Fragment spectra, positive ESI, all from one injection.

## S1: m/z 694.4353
over 33%: 71.0499 [C4H7O+], 85.0290 [C4H5O2+], 135.1165 [C10H15+], 137.1324 [C10H17+], 153.1272 [C10H17O+], 171.1377 [C10H19O2+], 179.1427 [C12H19O+], 189.1483 [C10H21O3+]
8 to 33%: 81.0704 [C6H9+], 83.0497 [C5H7O+], 95.0861 [C7H11+], 111.0441 [C6H7O2+], 129.0546 [C6H9O3+], 161.1321 [C12H17+], 197.1532, 239.0901, 293.1216 [C22H15N+•], 385.2944 [C22H41O5+]
Annotation: Ion formula C34H64NO13+; adduct and structure open. Likely class: Fatty Acyls. Retention time: 318 s.

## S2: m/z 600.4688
over 33%: 89.0603 [C4H9O2+], 133.0861 [C6H13O3+], 583.4424 [C30H63O10+ loss of NH3], 600.4677 [C30H66NO10+ (precursor)]
8 to 33%: 57.0708 [C4H9+], 71.0863 [C5H11+], 85.1018 [C6H13+], 87.0447, 177.1121 [C8H17O4+], 383.1905, 415.2543
up to 8%: 73.0656 [C4H9O+], 99.1173, 221.1391, 296.1676, 301.2747 [C18H37O3+], 383.1478, 383.2322
Annotation: Level 2: Polidocanol | C30H62O10 | [M+NH4]+ | C(O)COCCOCCOCCOCCOCCOCCOCCOCCOCCCCCCCCCCCC Chain, branch and double-bond positions are not determined. Class: Organic oxygen compounds / Organooxygen compounds. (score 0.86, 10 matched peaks). Retention time: 328 s.

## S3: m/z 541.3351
over 33%: 541.3350 [C27H50NaO9+ (precursor)]
8 to 33%: 211.1308 [C10H20NaO3+], 225.1462 [C11H22NaO3+], 395.2766 [C21H40NaO5+ loss of C6H10O4]
up to 8%: 113.0115, 169.0471 [C6H10NaO4+], 187.0580 [C6H12NaO5+], 224.0888, 357.1871, 371.2049 [C17H32NaO7+ loss of C10H18O2], 383.1237, 383.1649, 478.3376, 497.4656
Annotation: Ion C27H50NaO9+, likely [M+Na]+ of C27H50O9; structure open. Likely class: Fatty Acyls. Retention time: 330 s.
Structure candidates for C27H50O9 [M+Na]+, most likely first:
  CCCCCCCCC(CC(=O)OC(CCCCCCC)CC(=O)O)OC1OC(C)C(O)C(O)C1O: 0.07
  CCCCCCCCC(CC(=O)O)OC(=O)CC(CCCCCCC)OC1OC(C)C(O)C(O)C1O (in silico): 0.06
  none of these: 0.87

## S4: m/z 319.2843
over 33%: 57.0709 [C4H9+], 89.0604, 151.0967 [C6H15O4+ loss of C12H24]
8 to 33%: 71.0864 [C5H11+], 85.1020 [C6H13+], 133.0862, 319.2855 [C18H39O4+ (precursor)]
up to 8%: 107.0706 [C4H11O3+]
Annotation: [M+H]+ of Triethylene Glycol Monododecyl Ether (C18H38O4); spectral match. C(CCCCCCCCCC)COCCOCCOCCO Chain isomers are possible. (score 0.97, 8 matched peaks). Retention time: 332 s.

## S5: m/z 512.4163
over 33%: 89.0603 [C4H9O2+], 133.0860 [C6H13O3+], 495.3889 [C26H55O8+ loss of NH3]
8 to 33%: 57.0708 [C4H9+], 71.0864 [C5H11+], 85.1019 [C6H13+], 177.1124 [C8H17O4+], 327.2010 [C14H31O8+ loss of C12H27N], 512.4163 [C26H58NO8+ (precursor)]
up to 8%: 73.0654 [C4H9O+], 87.0446 [C4H7O2+], 99.1173 [C7H15+], 107.0707 [C4H11O3+], 257.2480 [C16H33O2+]
Annotation: Level 3: related to the [M+NH4]+ ion of Polidocanol, CCCCCCCCCCCCOCCOCCOCCOCCOCCOCCOCCOCCOCCO, with -C4H8O2 (-88.0524 Da). Likely C26H54O8, observed as [M+NH4]+. The scaffold is a hypothesis. Retention time: 332 s.

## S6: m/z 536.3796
over 33%: 69.0707 [C5H9+], 71.0500 [C4H7O+], 85.0291 [C4H5O2+], 135.1170 [C10H15+], 149.1326 [C11H17+], 153.1275 [C10H17O+], 167.1431 [C11H19O+], 171.1380 [C10H19O2+], 185.1537 [C11H21O2+], 373.2950 [C21H41O5+ loss of C6H13NO4]
8 to 33%: 83.0863 [C6H11+], 93.0705 [C7H9+], 97.0653 [C6H9O+], 107.0860 [C8H11+], 129.0549 [C6H9O3+], 189.1484 [C10H21O3+], 203.1643 [C11H23O3+], 355.2839 [C21H39O4+ loss of C6H15NO5]
Annotation: Ion C27H54NO9+, likely [M+NH4]+ of C27H50O9; structure open. Likely class: Fatty Acyls. Retention time: 333 s.
Structure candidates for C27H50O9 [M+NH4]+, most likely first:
  CCCCCCCCC(CC(=O)OC(CCCCCCC)CC(=O)O)OC1OC(C)C(O)C(O)C1O: 0.07
  CCCCCCCCC(CC(=O)O)OC(=O)CC(CCCCCCC)OC1OC(C)C(O)C(O)C1O (in silico): 0.03
  none of these: 0.90

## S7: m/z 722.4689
over 33%: 71.0500 [C4H7O+], 85.0291 [C4H5O2+], 129.0548 [C6H9O3+], 165.1638 [C12H21+], 183.1744 [C12H23O+], 225.1848 [C14H25O2+]
8 to 33%: 83.0498 [C5H7O+], 95.0861 [C7H11+], 109.1017 [C8H13+], 111.0445 [C6H7O2+], 135.1169 [C10H15+], 153.1275 [C10H17O+], 171.1378 [C10H19O2+], 189.1639 [C14H21+], 207.1740 [C14H23O+], 243.1959 [C14H27O3+], 293.1230 [C12H21O8+], 413.3259 [C24H45O5+]
Annotation: Ion C36H68NO13+, likely [M+NH4]+ of C36H64O13; structure open. Retention time: 344 s.

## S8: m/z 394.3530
over 33%: 89.0604, 133.0861, 195.1228 [C8H19O5+ loss of C13H29N]
8 to 33%: 377.3253
up to 8%: 57.0706, 71.0861, 107.0705 [C4H11O3+], 151.0969 [C6H15O4+], 177.1123, 383.1864
Annotation: Ion C21H48NO5+, likely [M+NH4]+ of C21H44O5; structure open. Likely class: Organooxygen compounds. Retention time: 344 s.
Structure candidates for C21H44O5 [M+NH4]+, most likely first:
  2-[2-[2-(2-tridecoxyethoxy)ethoxy]ethoxy]ethanol, CCCCCCCCCCCCCOCCOCCOCCOCCO: 0.30
  2-[2-[2-[2-(11-methyldodecoxy)ethoxy]ethoxy]ethoxy]ethanol, CC(C)CCCCCCCCCCOCCOCCOCCOCCO: 0.05
  none of these: 0.65

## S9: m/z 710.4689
over 33%: 71.0500 [C4H7O+], 85.0291 [C4H5O2+], 163.1480 [C12H19+], 167.1432 [C11H19O+], 185.1537 [C11H21O2+], 199.1692 [C12H23O2+], 401.3264 [C23H45O5+]
8 to 33%: 83.0498 [C5H7O+], 83.0862 [C6H11+], 111.0444 [C6H7O2+], 129.0547 [C6H9O3+], 149.1329 [C11H17+], 153.0546 [C8H9O3+], 181.1587 [C12H21O+], 203.1643 [C11H23O3+], 217.1799 [C12H25O3+], 293.1235 [C12H21O8+], 383.3155 [C23H43O4+]
Annotation: Ion C35H68NO13+, likely [M+NH4]+ of C35H64O13; structure open. Retention time: 350 s.
Structure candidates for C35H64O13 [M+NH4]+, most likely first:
  CCCCCCCCCC(CC(=O)O)OC(=O)CC(CCCCCCCC)OC1OC(C)C(O)C(O)C1OC1OC(C)C(O)C(O)C1O (in silico): 0.08
  CCCCCCCCCC(CC(=O)OC(CCCCCCCC)CC(=O)O)OC1OC(C)C(O)C(O)C1OC1OC(C)C(O)C(O)C1O (in silico): 0.03
  none of these: 0.89

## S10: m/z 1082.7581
over 33%: 153.1273 [C10H17O+], 163.1480 [C12H19+], 171.1378 [C10H19O2+], 181.1586 [C12H21O+], 199.1691 [C12H23O2+], 387.3101 [C22H43O5+]
8 to 33%: 81.0705 [C6H9+], 83.0861 [C6H11+], 85.0290 [C4H5O2+], 95.0860 [C7H11+], 97.0652 [C6H9O+], 107.0858 [C8H11+], 135.1169 [C10H15+], 189.1482 [C10H21O3+], 217.1796 [C12H25O3+], 369.3000 [C22H41O4+]
up to 8%: 93.0704 [C7H9+], 97.1017 [C7H13+]
Annotation: Ion C56H108NO18+, likely [2M+NH4]+ of C28H52O9; structure open. Likely class: Fatty Acyls. This ion alone may not settle the call. Retention time: 353 s.

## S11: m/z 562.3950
over 33%: 71.0500 [C4H7O+], 81.0704 [C6H9+], 85.0290 [C4H5O2+], 95.0861 [C7H11+], 137.1326 [C10H17+], 149.1326 [C11H17+], 161.1328 [C12H17+], 167.1432 [C11H19O+], 179.1429 [C12H19O+], 185.1534 [C11H21O2+], 203.1649 [C11H23O3+]
8 to 33%: 67.0549 [C5H7+], 83.0863 [C6H11+], 107.0859 [C8H11+], 135.1166 [C10H15+], 153.1274 [C10H17O+], 197.1538 [C12H21O2+], 399.3100 [C23H43O5+ loss of C6H13NO4]
Annotation: Ion C29H56NO9+, likely [M+NH4]+ of C29H52O9; structure open. Retention time: 354 s.

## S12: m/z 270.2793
over 33%: 270.2792 [C17H36NO+ (precursor)]
8 to 33%: 57.0708 [C4H9+], 71.0864 [C5H11+ loss of C12H25NO], 158.1544 [C9H20NO+ loss of C8H16]
up to 8%: 108.8568, 128.9793, 129.8398, 259.3208
Annotation: Ion C17H36NO+, likely [M+H]+ of C17H35NO; structure open. Retention time: 361 s.
Structure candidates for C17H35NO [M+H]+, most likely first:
  N,N-bis(2-ethylhexyl)formamide, CCCCC(CC)CN(C=O)CC(CC)CCCC: 0.28
  N,N-dioctylformamide, CCCCCCCCN(C=O)CCCCCCCC: 0.06
  N-octylnonanamide, CCCCCCCCNC(=O)CCCCCCCC: 0.04
  none of these: 0.62

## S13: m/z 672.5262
over 33%: 89.0603 [C4H9O2+], 133.0862 [C6H13O3+], 459.2805 [C20H43O11+], 672.5275 [C34H74NO11+ (precursor)]
8 to 33%: 177.1126 [C8H17O4+]
up to 8%: 50.0302, 57.0706, 73.0290, 87.0446 [C4H7O2+], 123.0093, 228.0230, 231.0880, 439.3833, 596.4148
Annotation: Ion C34H74NO11+, likely [M+NH4]+ of C34H70O11; structure open. Likely class: Organooxygen compounds. Retention time: 362 s.
Structure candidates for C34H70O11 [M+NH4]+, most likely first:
  CCCCCCCCCCCCCCOCCOCCOCCOCCOCCOCCOCCOCCOCCOCCO: 0.28
  CCCCCCCCCCCCC(C)OCCOCCOCCOCCOCCOCCOCCOCCOCCOCCO (in silico): 0.05
  none of these: 0.67

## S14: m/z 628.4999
over 33%: 89.0604 [C4H9O2+], 133.0861 [C6H13O3+], 415.2538 [C18H39O10+], 628.4995 [C32H70NO10+ (precursor)]
8 to 33%: 177.1123 [C8H17O4+]
up to 8%: 71.0864, 87.0448 [C4H7O2+], 107.0707, 221.1389, 371.2289, 611.4758
Annotation: Ion C32H70NO10+, likely [M+NH4]+ of C32H66O10; structure open. Likely class: Organooxygen compounds. Retention time: 364 s.
Structure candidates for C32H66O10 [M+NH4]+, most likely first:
  CCCCCCCCCCCCCCOCCOCCOCCOCCOCCOCCOCCOCCOCCO: 0.50
  none of these: 0.50

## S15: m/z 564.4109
over 33%: 69.0707 [C5H9+], 71.0500 [C4H7O+], 83.0862 [C6H11+], 85.0291 [C4H5O2+], 107.0858 [C8H11+], 149.1325 [C11H17+], 163.1482 [C12H19+], 167.1431 [C11H19O+], 181.1588 [C12H21O+], 185.1537 [C11H21O2+], 199.1695 [C12H23O2+], 217.1799 [C12H25O3+], 383.3159 [C23H43O4+ loss of C6H15NO5], 401.3260 [C23H45O5+ loss of C6H13NO4]
8 to 33%: 81.0707 [C6H9+], 97.0652 [C6H9O+], 97.1016 [C7H13+], 203.1647 [C11H23O3+]
Annotation: Ion C29H58NO9+, likely [M+NH4]+ of C29H54O9; structure open. Likely class: Fatty Acyls. Retention time: 370 s.
Structure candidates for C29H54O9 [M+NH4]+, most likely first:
  CCCCCCCCCC(CC(=O)OC(CCCCCCCC)CC(=O)O)OC1OC(C)C(O)C(O)C1O (in silico): 0.07
  CCCCCCCCCC(CC(=O)O)OC(=O)CC(CCCCCCCC)OC1OC(C)C(O)C(O)C1O (in silico): 0.06
  none of these: 0.87

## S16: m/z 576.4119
over 33%: 71.0499 [C4H7O+], 81.0705 [C6H9+], 85.0290 [C4H5O2+], 95.0861 [C7H11+], 137.1325 [C10H17+], 161.1324 [C12H17+], 163.1481 [C12H19+], 179.1430 [C12H19O+], 181.1586 [C12H21O+], 197.1536 [C12H21O2+], 199.1693 [C12H23O2+], 217.1800 [C12H25O3+]
8 to 33%: 83.0862 [C6H11+], 97.1017 [C7H13+], 107.0860 [C8H11+], 129.0546 [C6H9O3+], 135.1168 [C10H15+], 413.3266 [C24H45O5+ loss of C6H13NO4]
Annotation: Ion C30H58NO9+, likely [M+NH4]+ of C30H54O9; structure open. Likely class: Fatty Acyls. Retention time: 371 s.

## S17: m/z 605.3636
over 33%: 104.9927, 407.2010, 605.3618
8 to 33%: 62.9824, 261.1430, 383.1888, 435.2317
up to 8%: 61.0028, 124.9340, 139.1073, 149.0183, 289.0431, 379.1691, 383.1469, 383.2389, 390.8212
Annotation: Unknown. Retention time: 387 s.

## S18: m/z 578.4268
over 33%: 71.0499 [C4H7O+], 85.0290 [C4H5O2+], 153.1274 [C10H17O+], 163.1480 [C12H19+], 171.1380 [C10H19O2+], 181.1586 [C12H21O+], 199.1691 [C12H23O2+], 415.3415 [C24H47O5+ loss of C6H13NO4]
8 to 33%: 69.0707 [C5H9+], 83.0862 [C6H11+], 97.1017 [C7H13+], 107.0858 [C8H11+], 121.1016 [C9H13+], 135.1169 [C10H15+], 209.1899 [C14H25O+], 217.1797 [C12H25O3+], 227.2003 [C14H27O2+], 397.3315 [C24H45O4+ loss of C6H15NO5]
Annotation: Ion C30H60NO9+, likely [M+NH4]+ of C30H56O9; structure open. Likely class: Fatty Acyls. Retention time: 388 s.
Structure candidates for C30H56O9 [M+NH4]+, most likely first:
  CCCCCCCCCC(CC(=O)O)OC(=O)CC(CCCCCCCCC)OC1OC(C)C(O)C(O)C1O: 0.27
  none of these: 0.73

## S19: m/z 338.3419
over 33%: 83.0862 [C6H11+], 338.3414 [C22H44NO+ (precursor)]
8 to 33%: 55.0550 [C4H7+], 57.0709 [C4H9+], 67.0549 [C5H7+], 69.0707 [C5H9+], 71.0863 [C5H11+], 81.0705 [C6H9+], 85.1017 [C6H13+], 95.0860 [C7H11+], 97.1017 [C7H13+], 100.0761 [C5H10NO+], 109.1013 [C8H13+], 111.1171 [C8H15+], 114.0915 [C6H12NO+], 135.1168 [C10H15+], 303.3044 [C22H39+ loss of H2O + NH3], 321.3141
Annotation: [M+H]+ of FA 22:1 amide, C22H43NO; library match, given at the level the spectrum supports. (fatty acid amide). Retention time: 421 s.

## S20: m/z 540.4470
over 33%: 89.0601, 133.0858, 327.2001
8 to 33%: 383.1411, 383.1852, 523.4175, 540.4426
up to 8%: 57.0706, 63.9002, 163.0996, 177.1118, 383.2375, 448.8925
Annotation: Unknown. Retention time: 425 s.

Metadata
Instrument: Q Exactive Focus
Preparation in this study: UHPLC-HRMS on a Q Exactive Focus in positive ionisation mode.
Run type: pooled QC
Method: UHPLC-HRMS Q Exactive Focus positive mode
Project: PA M1 PA14 dataset workshop material
MassIVE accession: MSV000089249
